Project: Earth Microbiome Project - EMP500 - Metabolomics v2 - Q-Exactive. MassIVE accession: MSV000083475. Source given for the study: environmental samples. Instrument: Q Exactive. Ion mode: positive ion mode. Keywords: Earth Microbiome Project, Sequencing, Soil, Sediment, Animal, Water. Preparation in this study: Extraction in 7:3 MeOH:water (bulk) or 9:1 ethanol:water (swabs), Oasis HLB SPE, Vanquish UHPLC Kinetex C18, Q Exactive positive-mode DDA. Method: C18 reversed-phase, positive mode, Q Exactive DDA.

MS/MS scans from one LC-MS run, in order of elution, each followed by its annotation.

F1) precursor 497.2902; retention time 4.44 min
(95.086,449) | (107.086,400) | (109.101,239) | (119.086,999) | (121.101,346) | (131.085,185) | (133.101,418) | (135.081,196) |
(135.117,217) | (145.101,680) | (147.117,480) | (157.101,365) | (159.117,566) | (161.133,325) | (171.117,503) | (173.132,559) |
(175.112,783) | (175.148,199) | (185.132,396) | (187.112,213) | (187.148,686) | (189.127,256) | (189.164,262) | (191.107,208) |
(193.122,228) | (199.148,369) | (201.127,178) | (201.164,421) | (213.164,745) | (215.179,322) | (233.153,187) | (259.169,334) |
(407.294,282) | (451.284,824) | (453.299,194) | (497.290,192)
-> Ion formula C30H41O6+; adduct and structure open. (p = 0.97).
Peak assignments: m/z 497.290 precursor; m/z 453.299 C29H41O4+ (CO2 lost); m/z 451.284 C29H39O4+ (CH2O2 lost); m/z 407.294 C28H39O2+ (C2H2O4 lost); m/z 259.169 C17H23O2+; m/z 233.153 C15H21O2+; m/z 215.179 C16H23+; m/z 213.164 C16H21+; m/z 201.164 C15H21+; m/z 201.127 C14H17O+; m/z 199.148 C15H19+; m/z 193.122 C12H17O2+; m/z 191.107 C12H15O2+; m/z 189.164 C14H21+; m/z 189.127 C13H17O+; m/z 187.148 C14H19+; m/z 187.112 C13H15O+; m/z 185.132 C14H17+; m/z 175.148 C13H19+; m/z 175.112 C12H15O+; m/z 173.132 C13H17+; m/z 171.117 C13H15+; m/z 161.133 C12H17+; m/z 159.117 C12H15+; m/z 157.101 C12H13+; m/z 135.081 C9H11O+; m/z 119.086 C9H11+; m/z 109.101 C8H13+; m/z 107.086 C8H11+; m/z 95.086 C7H11+

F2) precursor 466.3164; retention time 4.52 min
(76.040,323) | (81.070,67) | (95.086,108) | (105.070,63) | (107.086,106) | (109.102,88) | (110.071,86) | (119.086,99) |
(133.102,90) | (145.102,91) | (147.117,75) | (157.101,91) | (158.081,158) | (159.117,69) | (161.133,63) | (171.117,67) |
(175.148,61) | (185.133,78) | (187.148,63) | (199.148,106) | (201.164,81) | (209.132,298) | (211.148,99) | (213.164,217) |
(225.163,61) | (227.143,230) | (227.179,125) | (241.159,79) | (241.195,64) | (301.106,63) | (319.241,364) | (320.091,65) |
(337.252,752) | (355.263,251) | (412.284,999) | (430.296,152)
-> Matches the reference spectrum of glycocholic acid. Formula C26H43NO6, ion [M+H]+, structure CC(CCC(=O)NCC(=O)O)C1CCC2C3C(O)CC4CC(O)CCC4(C)C3CC(O)C12C. Belongs to Lipids and lipid-like molecules > Steroids and steroid derivatives.
Peak assignments: m/z 430.296 C26H40NO4+ (2 H2O lost); m/z 412.284 C26H38NO3+ (3 H2O lost); m/z 355.263 C24H35O2+; m/z 337.252 C24H33O+; m/z 241.195 C18H25+; m/z 227.179 C17H23+; m/z 227.143 C16H19O+; m/z 225.163 C17H21+; m/z 213.164 C16H21+; m/z 211.148 C16H19+; m/z 209.132 C16H17+; m/z 201.164 C15H21+; m/z 199.148 C15H19+; m/z 185.133 C14H17+; m/z 175.148 C13H19+; m/z 171.117 C13H15+; m/z 161.133 C12H17+; m/z 159.117 C12H15+; m/z 158.081 C7H12NO3+; m/z 157.101 C12H13+; m/z 119.086 C9H11+; m/z 109.102 C8H13+; m/z 107.086 C8H11+; m/z 105.070 C8H9+; m/z 95.086 C7H11+; m/z 81.070 C6H9+; m/z 76.040 C2H6NO2+

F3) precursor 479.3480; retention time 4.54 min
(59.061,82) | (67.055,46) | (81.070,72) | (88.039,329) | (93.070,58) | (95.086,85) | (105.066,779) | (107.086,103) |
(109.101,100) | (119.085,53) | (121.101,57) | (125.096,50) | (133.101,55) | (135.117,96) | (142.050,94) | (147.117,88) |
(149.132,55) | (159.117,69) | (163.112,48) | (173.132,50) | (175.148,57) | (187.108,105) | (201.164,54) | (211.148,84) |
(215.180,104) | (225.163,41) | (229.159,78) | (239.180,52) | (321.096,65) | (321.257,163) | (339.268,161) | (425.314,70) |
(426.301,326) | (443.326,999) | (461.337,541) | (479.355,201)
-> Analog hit: Asn-UDCA | CC(CCC(=O)NC(CC(N)=O)C(=O)O)C1CCC2C3C(O)CC4CC(O)CCC4(C)C3CCC12C | [M+H]+ | delta -27.9949 | -CO. Likely C27H46N2O5, observed as [M+H]+. The formula is firmer than the structure.
Peak assignments: m/z 461.337 C27H45N2O4+ (H2O lost); m/z 443.326 C27H43N2O3+ (2 H2O lost); m/z 426.301 C27H40NO3+ (2 H2O + NH3 lost); m/z 339.268 C24H35O+; m/z 321.257 C24H33+; m/z 239.180 C18H23+; m/z 229.159 C16H21O+; m/z 215.180 C16H23+; m/z 211.148 C16H19+; m/z 201.164 C15H21+; m/z 187.108 C8H15N2O3+; m/z 175.148 C13H19+; m/z 173.132 C13H17+; m/z 159.117 C12H15+; m/z 149.132 C11H17+; m/z 125.096 C8H13O+; m/z 119.085 C9H11+; m/z 109.101 C8H13+; m/z 107.086 C8H11+; m/z 105.066 C3H9N2O2+; m/z 95.086 C7H11+; m/z 93.070 C7H9+; m/z 88.039 C3H6NO2+; m/z 81.070 C6H9+; m/z 59.061 C2H7N2+

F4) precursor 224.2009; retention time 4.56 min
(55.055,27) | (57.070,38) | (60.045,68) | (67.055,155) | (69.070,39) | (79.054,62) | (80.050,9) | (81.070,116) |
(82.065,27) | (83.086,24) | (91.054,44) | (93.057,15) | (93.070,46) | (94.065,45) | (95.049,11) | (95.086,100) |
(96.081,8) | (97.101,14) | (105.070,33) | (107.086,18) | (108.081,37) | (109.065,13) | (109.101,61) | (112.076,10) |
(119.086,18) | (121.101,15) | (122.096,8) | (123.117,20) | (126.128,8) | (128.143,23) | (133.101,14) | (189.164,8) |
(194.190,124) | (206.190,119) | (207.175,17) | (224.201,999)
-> Ion formula C14H26NO+; adduct and structure open. (p = 1.00).
Peak assignments: m/z 224.201 precursor; m/z 207.175 C14H23O+ (NH3 lost); m/z 206.190 C14H24N+ (H2O lost); m/z 194.190 C13H24N+ (CH2O lost); m/z 189.164 C14H21+ (H2O + NH3 lost); m/z 128.143 C8H18N+ (C6H8O lost); m/z 126.128 C8H16N+ (C6H10O lost); m/z 123.117 C9H15+; m/z 122.096 C8H12N+; m/z 119.086 C9H11+; m/z 112.076 C6H10NO+; m/z 109.101 C8H13+; m/z 109.065 C7H9O+; m/z 108.081 C7H10N+; m/z 107.086 C8H11+; m/z 105.070 C8H9+; m/z 97.101 C7H13+; m/z 96.081 C6H10N+; m/z 95.086 C7H11+; m/z 95.049 C6H7O+; m/z 94.065 C6H8N+; m/z 93.070 C7H9+; m/z 91.054 C7H7+; m/z 83.086 C6H11+; m/z 82.065 C5H8N+; m/z 81.070 C6H9+; m/z 80.050 C5H6N+; m/z 79.054 C6H7+; m/z 69.070 C5H9+; m/z 67.055 C5H7+; m/z 60.045 C2H6NO+; m/z 57.070 C4H9+; m/z 55.055 C4H7+

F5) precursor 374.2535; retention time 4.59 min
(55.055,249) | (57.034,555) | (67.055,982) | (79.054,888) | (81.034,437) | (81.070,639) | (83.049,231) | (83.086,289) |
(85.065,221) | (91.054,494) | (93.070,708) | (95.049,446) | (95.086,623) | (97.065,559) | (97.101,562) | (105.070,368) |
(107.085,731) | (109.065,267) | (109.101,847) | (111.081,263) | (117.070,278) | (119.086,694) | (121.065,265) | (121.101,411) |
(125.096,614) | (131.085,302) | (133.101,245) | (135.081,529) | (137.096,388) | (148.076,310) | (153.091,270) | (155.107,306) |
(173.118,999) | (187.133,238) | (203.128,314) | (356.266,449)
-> Tentative composition C19H36NO6+. (p = 0.54).
Peak assignments: m/z 203.128 C10H19O4+; m/z 187.133 C10H19O3+; m/z 173.118 C9H17O3+; m/z 155.107 C9H15O2+; m/z 153.091 C9H13O2+; m/z 148.076 C9H10NO+; m/z 137.096 C9H13O+; m/z 135.081 C9H11O+; m/z 125.096 C8H13O+; m/z 121.065 C8H9O+; m/z 119.086 C9H11+; m/z 117.070 C9H9+; m/z 111.081 C7H11O+; m/z 109.101 C8H13+; m/z 109.065 C7H9O+; m/z 107.085 C8H11+; m/z 105.070 C8H9+; m/z 97.101 C7H13+; m/z 97.065 C6H9O+; m/z 95.086 C7H11+; m/z 95.049 C6H7O+; m/z 93.070 C7H9+; m/z 91.054 C7H7+; m/z 85.065 C5H9O+; m/z 83.086 C6H11+; m/z 83.049 C5H7O+; m/z 81.070 C6H9+; m/z 81.034 C5H5O+; m/z 79.054 C6H7+; m/z 67.055 C5H7+; m/z 57.034 C3H5O+; m/z 55.055 C4H7+

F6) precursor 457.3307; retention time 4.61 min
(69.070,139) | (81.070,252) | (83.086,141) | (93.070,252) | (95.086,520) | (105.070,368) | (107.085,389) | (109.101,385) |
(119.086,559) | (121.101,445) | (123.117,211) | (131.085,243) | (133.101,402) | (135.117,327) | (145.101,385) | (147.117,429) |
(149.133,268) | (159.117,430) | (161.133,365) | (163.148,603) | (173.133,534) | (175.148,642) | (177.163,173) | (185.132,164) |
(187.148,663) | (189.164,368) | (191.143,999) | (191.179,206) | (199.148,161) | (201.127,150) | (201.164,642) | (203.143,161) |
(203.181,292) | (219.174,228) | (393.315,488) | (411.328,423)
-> Level 3: related to the [M+H-H2O]+ ion of Asiatic Acid, CC1CCC2(C(=O)O)CCC3(C)C(=CCC4C5(C)CC(O)C(O)C(C)(CO)C5CCC43C)C2C1C, with -CH2 (-14.0157 Da). That gives C29H45O4+. The link is tentative.
Peak assignments: m/z 393.315 C28H41O+ (CH2O2 + H2O lost); m/z 219.174 C15H23O+; m/z 201.164 C15H21+; m/z 199.148 C15H19+; m/z 191.179 C14H23+; m/z 191.143 C13H19O+; m/z 189.164 C14H21+; m/z 187.148 C14H19+; m/z 185.132 C14H17+; m/z 177.163 C13H21+; m/z 175.148 C13H19+; m/z 173.133 C13H17+; m/z 163.148 C12H19+; m/z 161.133 C12H17+; m/z 159.117 C12H15+; m/z 149.133 C11H17+; m/z 119.086 C9H11+; m/z 109.101 C8H13+; m/z 107.085 C8H11+; m/z 105.070 C8H9+; m/z 95.086 C7H11+; m/z 93.070 C7H9+; m/z 81.070 C6H9+; m/z 69.070 C5H9+

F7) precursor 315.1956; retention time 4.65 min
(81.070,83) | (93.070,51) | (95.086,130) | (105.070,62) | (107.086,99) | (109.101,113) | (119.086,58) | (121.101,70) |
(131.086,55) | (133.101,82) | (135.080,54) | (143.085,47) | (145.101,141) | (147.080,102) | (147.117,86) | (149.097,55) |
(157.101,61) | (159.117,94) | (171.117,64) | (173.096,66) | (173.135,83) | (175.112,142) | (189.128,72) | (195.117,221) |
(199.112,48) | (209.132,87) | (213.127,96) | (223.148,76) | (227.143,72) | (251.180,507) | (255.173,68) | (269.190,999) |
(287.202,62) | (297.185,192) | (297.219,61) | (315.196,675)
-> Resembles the [M+H-H2O]+ spectrum of 7-hydroxy-1,4a-dimethyl-9-oxo-7-propan-2-yl-2,3,4,4b,5,6,10,10a-octahydrophenanthrene-1-carboxylic acid (CC(C)C1(O)C=C2C(=O)CC3C(C)(C(=O)O)CCCC3(C)C2CC1, m/z 317.2111); the precursor differs by -H2. Ion formula C20H27O3+. The formula is firmer than the structure.
Peak assignments: m/z 315.196 precursor; m/z 297.185 C20H25O2+ (H2O lost); m/z 269.190 C19H25O+ (CH2O2 lost); m/z 251.180 C19H23+ (CH2O2 + H2O lost); m/z 227.143 C16H19O+ (C4H8O2 lost); m/z 223.148 C17H19+ (C3H8O3 lost); m/z 213.127 C15H17O+; m/z 209.132 C16H17+; m/z 199.112 C14H15O+; m/z 195.117 C15H15+; m/z 189.128 C13H17O+; m/z 175.112 C12H15O+; m/z 173.096 C12H13O+; m/z 171.117 C13H15+; m/z 159.117 C12H15+; m/z 157.101 C12H13+; m/z 149.097 C10H13O+; m/z 147.080 C10H11O+; m/z 143.085 C11H11+; m/z 119.086 C9H11+; m/z 109.101 C8H13+; m/z 107.086 C8H11+; m/z 105.070 C8H9+; m/z 95.086 C7H11+; m/z 93.070 C7H9+; m/z 81.070 C6H9+

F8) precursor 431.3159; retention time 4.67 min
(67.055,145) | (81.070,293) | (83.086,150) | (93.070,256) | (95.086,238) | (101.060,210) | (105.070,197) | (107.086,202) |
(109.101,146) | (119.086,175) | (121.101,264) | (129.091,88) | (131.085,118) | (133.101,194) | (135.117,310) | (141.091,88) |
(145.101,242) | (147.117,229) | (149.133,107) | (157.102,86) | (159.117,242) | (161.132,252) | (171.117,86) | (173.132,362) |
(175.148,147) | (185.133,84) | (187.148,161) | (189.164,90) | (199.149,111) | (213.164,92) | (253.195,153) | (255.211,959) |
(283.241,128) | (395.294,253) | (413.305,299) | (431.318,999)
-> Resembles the [M+H-H2O]+ spectrum of Tigogenin (CC1CCC2(OC1)OC1CC3C4CCC5CC(O)CCC5(C)C4CCC3(C)C1C2C, m/z 399.3258); the precursor differs by +O2. That gives C27H43O4+. Suggests two more oxygens. The formula is firmer than the structure.
Peak assignments: m/z 431.318 precursor; m/z 413.305 C27H41O3+ (H2O lost); m/z 255.211 C19H27+; m/z 199.149 C15H19+; m/z 189.164 C14H21+; m/z 187.148 C14H19+; m/z 185.133 C14H17+; m/z 175.148 C13H19+; m/z 173.132 C13H17+; m/z 161.132 C12H17+; m/z 159.117 C12H15+; m/z 157.102 C12H13+; m/z 149.133 C11H17+; m/z 141.091 C8H13O2+; m/z 119.086 C9H11+; m/z 109.101 C8H13+; m/z 107.086 C8H11+; m/z 105.070 C8H9+; m/z 101.060 C5H9O2+; m/z 95.086 C7H11+; m/z 93.070 C7H9+; m/z 83.086 C6H11+; m/z 81.070 C6H9+; m/z 67.055 C5H7+
